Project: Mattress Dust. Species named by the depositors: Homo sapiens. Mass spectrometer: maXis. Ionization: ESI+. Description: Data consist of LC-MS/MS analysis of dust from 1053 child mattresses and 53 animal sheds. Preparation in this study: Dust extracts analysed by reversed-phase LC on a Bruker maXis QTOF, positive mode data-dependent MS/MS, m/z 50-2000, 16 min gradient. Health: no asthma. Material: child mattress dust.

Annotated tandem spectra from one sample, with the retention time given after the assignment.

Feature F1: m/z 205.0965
91.055 83 C7H7+
115.054 276 C9H7+ (C2H6N2O2 lost)
116.058 92
117.059 194
118.065 999 C8H8N+ (*c1c[nH]c2ccccc12)
119.069 97
128.049 36
130.065 151 C9H8N+ indolylmethyl (quinolinium)
131.074 55
132.080 292 C9H10N+ (*Cc1c[nH]c2ccccc12)
133.085 60
140.049 51
142.064 381 C10H8N+ (CH5NO2 lost)
143.073 475
144.080 440 C10H10N+ (CH3NO2 lost)
145.085 41
146.060 718 C9H8NO+ (C2H5NO lost)
147.064 150
159.091 136 C10H11N2+ tryptophan immonium
170.060 146 C11H8NO+ (H2O + NH3 lost)
171.063 77
188.070 194 C11H10NO2+ (NH3 lost)
Putatively Tryptophan (C11H12N2O2, [M+H]+): NC(Cc1c[nH]c2ccccc12)C(=O)O A positional isomer or stereoisomer could give the same spectrum. tR 2.40 min.

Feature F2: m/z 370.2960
98.096 36 C6H12N+
121.100 53 C9H13+
123.117 319 C9H15+
124.121 53
139.112 45 C9H15O+
154.159 150 C10H20N+
217.143 43 C11H21O4+
370.296 999 precursor
Ion formula C21H40NO4+; adduct and structure open. Estimated probability 1.00. tR 5.60 min.

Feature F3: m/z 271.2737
109.103 26
183.173 80 C12H23O+ (C4H12N2 lost)
240.232 999 C15H30NO+ (CH5N lost)
241.235 179
254.248 165 C16H32NO+ (NH3 lost)
C16H35N2O+; most likely C16H34N2O as [M+H]+. No structure assigned. Estimated probability 1.00. tR 6.15 min.
Ranked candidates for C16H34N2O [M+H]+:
  N-[3-(methylamino)propyl]dodecanamide, CCCCCCCCCCCC(=O)NCCCNC: 0.30
  N-(3-aminopropyl)-N-methyldodecanamide, CCCCCCCCCCCC(=O)N(C)CCCN: 0.07
  something else: 0.63

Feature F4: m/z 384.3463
295.263 999 C19H35O2+ (C4H11NO lost)
296.266 317
297.267 43
384.344 164 precursor
Ion formula C23H46NO3+; adduct and structure open. Estimated probability 0.95. tR 8.21 min.

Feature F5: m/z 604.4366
133.086 149 C6H13O3+
177.113 81 C8H17O4+
377.211 74 C16H34NaO8+
604.445 999 precursor
Ion formula C30H63NNaO9+; adduct and structure open. This ion alone may not settle the call. Estimated probability 0.96. tR 9.98 min.

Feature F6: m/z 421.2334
141.087 64 C6H14NaO2+
146.981 613 C2H5NaO4P+
203.044 133 C6H13NaO4P+
221.055 356
222.057 42
277.115 37 C10H23NaO5P+
283.258 37
321.144 702 C12H27NaO6P+
322.145 108
322.307 65
341.271 51
421.232 999 precursor
C18H39NaO7P+; most likely C18H39O7P as [M+Na]+. No structure assigned. Estimated probability 0.99. tR 8.00 min.
Ranked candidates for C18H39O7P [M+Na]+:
  Tri(butoxyethyl)phosphate, CCCCOCCOP(=O)(OCCOCCCC)OCCOCCCC: 0.17
  something else: 0.83

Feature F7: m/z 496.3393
104.108 132 C5H14NO+
124.999 122 C2H6O4P+
166.064 44
184.073 999 C5H15NO4P+
185.075 99
205.000 68
207.015 72
209.015 39
236.145 61 C17H18N+
281.296 51
313.273 51 C19H37O3+
373.198 54
375.204 198
376.211 78
478.328 43 C24H49NO6P+ (H2O lost)
496.338 169 precursor
[M+H]+ of LPC 16:0, C24H50NO7P (rule-based lipid annotation). The spectrum gives chain length, not branching or attachment site. tR 7.78 min.

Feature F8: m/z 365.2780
126.052 270 C4H9NNaO2+
182.189 260 C12H24N+
183.175 49 C12H23O+
227.090 53
240.231 865 C15H30NO+
241.236 228
242.234 80
262.213 532 C15H29NNaO+
263.218 93
283.119 53
307.271 999
308.276 155
309.273 69
319.137 74
365.276 426 precursor
Lauramidopropyl betaine, CCCCCCCCCCCC(=O)NCCC[N+](C)(C)CC(=O)[O-] or a close isomer (C19H38N2O3, [M+Na]+). Estimated probability 0.96. tR 6.14 min.
Ranked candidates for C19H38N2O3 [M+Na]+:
  Lauramidopropyl betaine, CCCCCCCCCCCC(=O)NCCC[N+](C)(C)CC(=O)[O-]: 0.96
  something else: 0.04

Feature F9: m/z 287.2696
226.217 999 C14H28NO+ (C2H7NO lost)
227.219 175
228.222 12
270.242 110 C16H32NO2+ (NH3 lost)
271.245 18
C16H35N2O2+; most likely C16H34N2O2 as [M+H]+. No structure assigned. Estimated probability 0.99. tR 6.01 min.
Ranked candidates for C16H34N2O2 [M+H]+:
  N-[2-(2-hydroxyethylamino)ethyl]dodecanamide, CCCCCCCCCCCC(=O)NCCNCCO: 0.47
  N-(2-aminoethyl)-N-(2-hydroxyethyl)dodecanamide, CCCCCCCCCCCC(=O)N(CCN)CCO: 0.05
  something else: 0.48

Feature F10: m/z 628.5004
117.093 50
133.086 999 C6H13O3+
175.096 68 C8H15O4+
177.112 519 C8H17O4+
178.113 71
179.123 44
197.226 132 C14H29+
198.232 48
221.138 126 C10H21O5+
239.151 50
241.252 79 C16H33O+
265.165 61 C12H25O6+
285.278 138 C18H37O2+
311.292 105 C20H39O2+
329.303 86 C20H41O3+
330.307 57
415.253 140 C18H39O10+
416.254 46
611.468 223 C32H67O10+ (NH3 lost)
612.479 132
613.488 44
628.506 141 precursor
C32H70NO10+; most likely C32H66O10 as [M+NH4]+. No structure assigned. Estimated probability 0.98. tR 9.51 min.
Ranked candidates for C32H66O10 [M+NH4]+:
  CCCCCCCCCCCCCCOCCOCCOCCOCCOCCOCCOCCOCCOCCO: 0.49
  something else: 0.51

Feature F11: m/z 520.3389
104.108 206 C5H14NO+
125.000 79 C2H6O4P+
184.073 999 C5H15NO4P+
185.075 109
258.112 65
503.333 46
520.337 224 precursor
Level 3: LPC 18:2 | C26H50NO7P | [M+H]+. Double-bond position and branching are not determined. tR 7.47 min.

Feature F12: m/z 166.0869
91.056 57 C7H7+ benzyl/tropylium
93.072 61
103.055 862 C8H7+ (CH5NO2 lost)
104.058 108
118.065 50 C8H8N+ (CH4O2 lost)
119.071 50
120.081 999 C8H10N+ phenylalanine immonium
121.084 75
Best structure, with high confidence: Phenylalanine, NC(Cc1ccccc1)C(=O)O (C9H11NO2, [M+H]+). Estimated probability 0.93. tR 0.78 min.
Ranked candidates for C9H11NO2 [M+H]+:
  Phenylalanine, NC(Cc1ccccc1)C(=O)O: 0.93
  something else: 0.07

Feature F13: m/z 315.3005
95.083 34
109.101 29
227.200 708 C14H27O2+ (C4H12N2 lost)
228.204 108
254.248 999 C16H32NO+ (C2H7NO lost)
255.250 158
298.274 121 C18H36NO2+ (NH3 lost)
299.278 22
315.300 50 precursor
C18H39N2O2+; most likely C18H38N2O2 as [M+H]+. No structure assigned. Estimated probability 0.93. tR 6.81 min.
Ranked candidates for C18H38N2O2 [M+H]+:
  N-[2-(2-hydroxyethylamino)ethyl]tetradecanamide, CCCCCCCCCCCCCC(=O)NCCNCCO: 0.30
  N-(2-aminoethyl)-N-(2-hydroxyethyl)tetradecanamide, CCCCCCCCCCCCCC(=O)N(CCN)CCO: 0.07
  something else: 0.63

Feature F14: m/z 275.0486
108.044 33 C6H6NO+
166.064 24
167.069 30
193.076 208 C13H9N2+ (*c1ccc2[nH]c(-c3ccccc3)nc2c1)
194.083 380
195.090 102 C13H11N2+ (*c1ccc2[nH]c(-c3ccccc3)nc2c1)
196.096 37
210.076 52
211.087 63 C13H11N2O+ (O2S lost)
212.089 32
226.073 478
227.077 79
275.049 999 precursor
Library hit: Ensulizole; C13H10N2O3S; [M+H]+; c12ccc(S(=O)(=O)O)cc1nc(-c1ccccc1)[nH]2. Regioisomers cannot be ruled out by MS2. tR 2.91 min.

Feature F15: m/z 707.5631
240.231 227 C15H30NO+
241.231 47
262.215 173
307.271 138
362.272 79
365.277 999
366.280 202
533.415 69 C31H58NaO5+
533.928 58
707.564 68 precursor
Ion formula C38H76N4NaO6+; adduct and structure open. Estimated probability 0.98. tR 6.15 min.

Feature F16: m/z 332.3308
91.054 156 C7H7+
240.268 931 C16H34N+ (C7H8 lost)
241.270 156
332.329 999 precursor
Benzyl-dimethyl-tetradecylammonium, CCCCCCCCCCCCCC[N+](C)(C)Cc1ccccc1 or a close isomer (C23H42N, [M]+). Likely class: Benzene and substituted derivatives. Estimated probability 0.97. tR 8.30 min.
Ranked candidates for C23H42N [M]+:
  Benzyl-dimethyl-tetradecylammonium, CCCCCCCCCCCCCC[N+](C)(C)Cc1ccccc1: 0.97
  something else: 0.03

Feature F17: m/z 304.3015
91.055 310 C7H7+
92.058 27
212.237 999 C14H30N+ (C7H8 lost)
213.240 161
214.246 15
304.300 726 precursor
Benzododecinium, CCCCCCCCCCCC[N+](C)(C)Cc1ccccc1 or a close isomer (C21H38N, [M]+). Estimated probability 0.97. tR 7.62 min.
Ranked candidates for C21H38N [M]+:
  Benzododecinium, CCCCCCCCCCCC[N+](C)(C)Cc1ccccc1: 0.97
  something else: 0.03

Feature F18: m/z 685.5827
240.232 999 C15H30NO+
241.235 202
343.296 163
344.298 21
Ion formula C38H77N4O6+; adduct and structure open. Estimated probability 0.97. tR 6.15 min.
Ranked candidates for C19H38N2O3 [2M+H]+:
  Lauramidopropyl betaine, CCCCCCCCCCCC(=O)NCCC[N+](C)(C)CC(=O)[O-]: 0.30
  something else: 0.70

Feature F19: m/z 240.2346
95.085 41 C7H11+
109.101 58 C8H13+
142.127 62
183.174 226 C12H23O+ (C3H7N lost)
240.231 999 precursor
Ion formula C15H30NO+; adduct and structure open. Estimated probability 0.91. tR 6.14 min.

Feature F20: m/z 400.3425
97.102 17
109.104 15
121.100 15
157.122 14
281.247 999 C18H33O2+
282.250 200
283.254 18
283.281 27
400.341 135 precursor
C23H46NO4+; most likely C23H46NO4 as [M]+. No structure assigned. Estimated probability 0.96. tR 7.60 min.
Ranked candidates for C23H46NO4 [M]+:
  CCCCCCC=CCCCCCCCC(=O)OCC[N+](C)(CCO)CCO: 0.25
  2-[(3S)-3-acetyloxyhexadecanoyl]oxyethyl-trimethylazanium, CCCCCCCCCCCCCC(CC(=O)OCC[N+](C)(C)C)OC(C)=O: 0.09
  something else: 0.66
